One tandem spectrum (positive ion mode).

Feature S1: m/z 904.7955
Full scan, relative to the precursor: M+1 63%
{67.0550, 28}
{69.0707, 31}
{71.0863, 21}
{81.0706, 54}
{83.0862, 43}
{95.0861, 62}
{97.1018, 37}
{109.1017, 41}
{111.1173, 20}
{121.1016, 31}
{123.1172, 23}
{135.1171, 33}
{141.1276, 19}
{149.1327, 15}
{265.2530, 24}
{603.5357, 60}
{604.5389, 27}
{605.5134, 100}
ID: Level 4: C56H102O7 | [M+NH4]+. It comes off at 1063 s. CE 27.5.
Fragment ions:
  67.0550: C5H7+
  69.0707: C5H9+
  71.0863: C5H11+
  81.0706: C6H9+
  83.0862: C6H11+
  95.0861: C7H11+
  97.1018: C7H13+
  109.1017: C8H13+
  111.1173: C8H15+
  141.1276: C9H17O+
  265.2530: C18H33O+
  603.5357: C39H71O4+

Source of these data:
Species: Homo sapiens
Mass spectrometer: Thermo Q Exactive Orbitrap
Clinical group: healthy
Material: adipose tissue
Extract: hexane phase (neutral lipids)
Run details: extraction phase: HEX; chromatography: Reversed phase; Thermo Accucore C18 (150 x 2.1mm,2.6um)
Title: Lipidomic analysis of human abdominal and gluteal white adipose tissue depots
